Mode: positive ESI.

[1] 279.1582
strong (>30%): 149.023 [C8H5O3+]
weak (<5%): 261.220 137.096 [C9H13O+] 121.101 [C9H13+] 109.101 [C8H13+] 95.086 [C7H11+]
ID: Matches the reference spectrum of Dibutyl phthalate. Formula C16H22O4, ion [M+H]+, structure CCCCOC(=O)c1ccccc1C(=O)OCCCC. Stereochemistry is not determined. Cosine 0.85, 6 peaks. Retention time: 37.0 min.

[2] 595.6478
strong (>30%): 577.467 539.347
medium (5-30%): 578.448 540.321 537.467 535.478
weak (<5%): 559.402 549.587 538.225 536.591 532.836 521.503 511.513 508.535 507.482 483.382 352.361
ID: No confident match or formula. Retention time: 38.9 min.

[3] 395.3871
strong (>30%): 395.388 [C26H51O2+ precursor] 339.194 151.148 [C11H19+] 149.132 [C11H17+] 125.096 [C8H13O+] 123.116 [C9H15+] 111.117 [C8H15+] 109.101 [C8H13+] 97.101 [C7H13+] 95.085 [C7H11+]
medium (5-30%): 363.372 323.341 191.179 [C14H23+] 137.132 [C10H17+] 135.116 [C10H15+] 125.132 [C9H17+] 121.101 [C9H13+] 107.085 [C8H11+]
ID: Ion C26H51O2+, likely [M+H]+ of C26H50O2; structure open. Retention time: 42.5 min.

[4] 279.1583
strong (>30%): 149.023 [C8H5O3+]
weak (<5%): 261.221 121.101 [C9H13+] 109.101 [C8H13+] 95.085 [C7H11+]
ID: Level 3: C16H22O4 | [M+H]+ | Dibutyl phthalate or isomer | CCCCOC(=O)c1ccccc1C(=O)OCCCC. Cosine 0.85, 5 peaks. Retention time: 41.3 min.

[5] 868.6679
strong (>30%): 255.231 [C16H31O2+] 227.200 [C14H27O2+]
weak (<5%): 184.073
ID: Ion C46H94NO13+, likely [M+NH4]+ of C46H90O13; structure open. Retention time: 42.7 min.
Candidates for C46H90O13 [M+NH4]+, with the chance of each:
  CCCCCCCCCCCCCC(=O)OCCOCCOCCOCCOCCOCCOCCOCCOCCOCCOC(=O)CCCCCCCCCCC (in silico) 22%
  other 78%

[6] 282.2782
strong (>30%): 282.279 [C18H36NO+ precursor] 247.242 [C18H31+ (H2O + NH3 lost)] 97.101 [C7H13+]
medium (5-30%): 265.252 [C18H33O+ (NH3 lost)] 177.163 163.148 149.132 [C11H17+] 142.122 [C8H16NO+] 135.117 [C10H15+] 128.107 [C7H14NO+] 123.117 [C9H15+] 121.101 [C9H13+] 114.091 [C6H12NO+] 111.117 [C8H15+] 111.080 [C7H11O+] 109.101 [C8H13+] 100.076 [C5H10NO+] 95.085 [C7H11+]
ID: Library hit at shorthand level: FA 18:1 amide | C18H35NO | [M+H]+. Retention time: 37.8 min.

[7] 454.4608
strong (>30%): 454.461 [C29H60NO2+ precursor]
medium (5-30%): 436.450 [C29H58NO+ (H2O lost)] 324.361 [C22H46N+] 268.300 [C18H38N+] 267.267 [C18H35O+] 239.236 [C16H31O+] 211.205 [C14H27O+] 198.184 [C12H24NO+] 183.174 [C12H23O+] 123.116 [C9H15+] 109.101 [C8H13+] 95.085 [C7H11+]
weak (<5%): 324.328 296.330 [C20H42N+] 155.142 [C10H19O+] 140.143 [C9H18N+] 140.107 [C8H14NO+] 106.898
ID: Ion formula probably C29H60NO2+. Retention time: 39.8 min.

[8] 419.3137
strong (>30%): 149.023 [C8H5O3+]
medium (5-30%): 149.059 [C9H9O2+]
weak (<5%): 401.341 360.838 179.105 167.034 123.116 109.101
ID: Ion C26H43O4+, likely [M+H]+ of C26H42O4; structure open. Class: Benzene and substituted derivatives. Retention time: 39.0 min.
Candidates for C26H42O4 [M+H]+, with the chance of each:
  Diisononyl phthalate, CC(C)CCCCCCOC(=O)c1ccccc1C(=O)OCCCCCCC(C)C 30%
  Octyl decyl phthalate, CCCCCCCCCCOC(=O)c1ccccc1C(=O)OCCCCCCCC 3%
  Dinonyl phthalate, CCCCCCCCCOC(=O)c1ccccc1C(=O)OCCCCCCCCC 3%
  other 64%

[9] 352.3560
strong (>30%): 352.357 [C23H46NO+ precursor]
medium (5-30%): 335.330 [C23H43O+ (NH3 lost)] 317.319 [C23H41+ (H2O + NH3 lost)] 149.132 [C11H17+] 142.122 [C8H16NO+] 135.116 [C10H15+] 128.107 [C7H14NO+] 123.117 [C9H15+] 121.101 [C9H13+] 114.091 [C6H12NO+] 111.117 [C8H15+] 109.101 [C8H13+] 97.101 [C7H13+] 95.085 [C7H11+]
weak (<5%): 184.169 [C11H22NO+] 170.153 [C10H20NO+] 156.138 [C9H18NO+] 125.132 [C9H17+]
ID: Ion C23H46NO+, likely [M+H]+ of C23H45NO; structure open. Retention time: 42.2 min.

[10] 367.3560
strong (>30%): 349.346 [C24H45O+ (H2O lost)] 149.132 [C11H17+] 137.132 [C10H17+] 135.116 [C10H15+] 123.116 [C9H15+] 121.101 [C9H13+] 117.054 111.117 [C8H15+] 109.101 [C8H13+] 97.101 [C7H13+] 95.085 [C7H11+]
medium (5-30%): 325.308 [C21H41O2+ (C3H6 lost)] 265.140 253.251 [C17H33O+] 163.148 [C12H19+] 151.148 [C11H19+] 125.132 [C9H17+] 107.085 [C8H11+]
ID: Ion C24H47O2+, likely [M+H]+ of C24H46O2; structure open. Retention time: 39.8 min.

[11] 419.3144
strong (>30%): 149.059 [C9H9O2+] 149.023 [C8H5O3+]
medium (5-30%): 401.337 360.839 179.106 [C11H15O2+] 123.116 [C9H15+] 111.116 [C8H15+] 109.101 [C8H13+] 97.101 [C7H13+] 95.086 [C7H11+]
weak (<5%): 163.147 149.133 137.132 135.080 125.132 125.095 123.080 121.028
ID: Ion C26H43O4+, likely [M+H]+ of C26H42O4; structure open. Retention time: 41.1 min.
Candidates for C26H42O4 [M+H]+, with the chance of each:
  Diisononyl phthalate, CC(C)CCCCCCOC(=O)c1ccccc1C(=O)OCCCCCCC(C)C 24%
  2-(16-methylheptadecoxycarbonyl)benzoic acid, CC(C)CCCCCCCCCCCCCCCOC(=O)c1ccccc1C(=O)O 7%
  2-octadecoxycarbonylbenzoic acid, CCCCCCCCCCCCCCCCCCOC(=O)c1ccccc1C(=O)O 6%
  Octyl decyl phthalate, CCCCCCCCCCOC(=O)c1ccccc1C(=O)OCCCCCCCC 4%
  bis(2,3-dimethylheptan-2-yl) benzene-1,2-dicarboxylate, CCCCC(C)C(C)(C)OC(=O)c1ccccc1C(=O)OC(C)(C)C(C)CCCC 3%
  other 56%

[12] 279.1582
strong (>30%): 149.023 [C8H5O3+]
weak (<5%): 261.220 109.101 [C8H13+]
ID: Dibutyl phthalate, C16H22O4, [M+H]+, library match (level 2). SMILES CCCCOC(=O)c1ccccc1C(=O)OCCCC Isomers are not excluded. Retention time: 42.4 min.

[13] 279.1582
strong (>30%): 149.023 [C8H5O3+]
weak (<5%): 261.220 137.096 [C9H13O+] 135.116 [C10H15+] 123.116 [C9H15+] 121.101 [C9H13+] 109.101 [C8H13+] 97.101 95.085 [C7H11+]
ID: C16H22O4, [M+H]+: Dibutyl phthalate or an isomer (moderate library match). CCCCOC(=O)c1ccccc1C(=O)OCCCC. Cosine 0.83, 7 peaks. Retention time: 39.2 min.

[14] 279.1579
strong (>30%): 149.023 [C8H5O3+]
medium (5-30%): 109.101 [C8H13+]
weak (<5%): 261.218 202.061 137.095 [C9H13O+] 123.116 [C9H15+] 121.101 [C9H13+] 95.085 [C7H11+]
ID: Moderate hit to Dibutyl phthalate, CCCCOC(=O)c1ccccc1C(=O)OCCCC; C16H22O4 as [M+H]+. The formula is firmer than the structure. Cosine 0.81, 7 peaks. Retention time: 40.2 min.

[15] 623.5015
strong (>30%): 623.498 [C41H67O4+ precursor] 339.288 [C21H39O3+] 135.117 [C10H15+] 121.101 [C9H13+] 119.085 [C9H11+] 117.069 [C9H9+] 109.101 [C8H13+] 105.070 [C8H9+] 95.085 [C7H11+] 93.070 [C7H9+] 91.054 [C7H7+]
medium (5-30%): 549.312 337.272 [C21H37O3+] 133.101 [C10H13+] 131.085 [C10H11+] 123.116 [C9H15+] 107.085 [C8H11+] 97.101 [C7H13+]
ID: Ion C41H67O4+, likely [M+H-H2O]+ of C41H68O5; structure open. Retention time: 41.9 min.

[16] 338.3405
strong (>30%): 338.341 [C22H44NO+ precursor] 321.314 [C22H41O+ (NH3 lost)] 303.304 [C22H39+ (H2O + NH3 lost)]
medium (5-30%): 163.148 [C12H19+] 156.138 [C9H18NO+] 149.132 [C11H17+] 142.122 [C8H16NO+] 135.116 [C10H15+] 128.107 [C7H14NO+] 125.096 [C8H13O+] 123.117 [C9H15+] 121.101 [C9H13+] 114.091 [C6H12NO+] 111.117 [C8H15+] 109.101 [C8H13+] 100.076 [C5H10NO+] 97.101 [C7H13+] 95.085 [C7H11+]
ID: Ion C22H44NO+, likely [M+H]+ of C22H43NO; structure open. Retention time: 39.2 min.

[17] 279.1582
strong (>30%): 149.023 [C8H5O3+]
medium (5-30%): 279.155
weak (<5%): 261.219 243.210 137.096 [C9H13O+] 121.101 [C9H13+] 109.101 [C8H13+] 95.085 [C7H11+]
ID: Formula C16H22O4, ion [M+H]+. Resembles Dibutyl phthalate (C(=O)(OCCCC)c1ccccc1C(=O)OCCCC) but not peak for peak; possibly an isomer. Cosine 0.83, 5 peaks. Retention time: 38.1 min.

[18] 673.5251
strong (>30%): 184.073 [C5H15NO4P+]
weak (<5%): 561.417 138.127
ID: Fragments are those of a sphingomyelin. Mass fits SM 32:2;O2, C37H73N2O6P, as [M+H]+. Retention time: 37.8 min.

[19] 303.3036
strong (>30%): 303.304 [C22H39+ precursor]
medium (5-30%): 177.163 [C13H21+] 163.148 [C12H19+] 149.132 [C11H17+] 135.117 [C10H15+] 121.101 [C9H13+] 109.101 [C8H13+] 95.085 [C7H11+]
weak (<5%): 247.242 [C18H31+ (C4H8 lost)] 233.226 [C17H29+ (C5H10 lost)] 219.210 [C16H27+ (C6H12 lost)] 205.195 [C15H25+ (C7H14 lost)] 191.179 [C14H23+] 137.132 [C10H17+] 123.117 [C9H15+] 107.085 [C8H11+] 97.101 [C7H13+] 93.070 [C7H9+]
ID: Composition C22H39+; not identified further. Retention time: 37.4 min.
Candidates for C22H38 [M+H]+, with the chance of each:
  CCC=CCC=CCC=CCC=CCCCCCCCCC (in silico) 11%
  other 89%

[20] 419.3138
strong (>30%): 149.023 [C8H5O3+]
weak (<5%): 363.217 360.838 167.033 151.147 123.116 [C9H15+] 109.101
ID: Ion C26H43O4+, likely [M+H]+ of C26H42O4; structure open. Retention time: 37.9 min.
Candidates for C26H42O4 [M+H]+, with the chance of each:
  Diisononyl phthalate, CC(C)CCCCCCOC(=O)c1ccccc1C(=O)OCCCCCCC(C)C 30%
  Octyl decyl phthalate, CCCCCCCCCCOC(=O)c1ccccc1C(=O)OCCCCCCCC 3%
  Dinonyl phthalate, CCCCCCCCCOC(=O)c1ccccc1C(=O)OCCCCCCCCC 3%
  other 64%

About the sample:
Organism or sample type: Homo sapiens
Instrument: LTQ Orbitrap Velos
Preparation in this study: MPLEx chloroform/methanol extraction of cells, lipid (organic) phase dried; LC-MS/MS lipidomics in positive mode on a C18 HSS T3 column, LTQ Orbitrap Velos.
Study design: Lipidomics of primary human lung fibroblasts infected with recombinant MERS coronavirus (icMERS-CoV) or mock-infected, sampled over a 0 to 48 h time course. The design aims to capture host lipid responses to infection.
Treatment: mock infection (control)
Material: primary lung fibroblasts
Method: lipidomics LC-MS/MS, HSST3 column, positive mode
Time: 24 h
Dataset: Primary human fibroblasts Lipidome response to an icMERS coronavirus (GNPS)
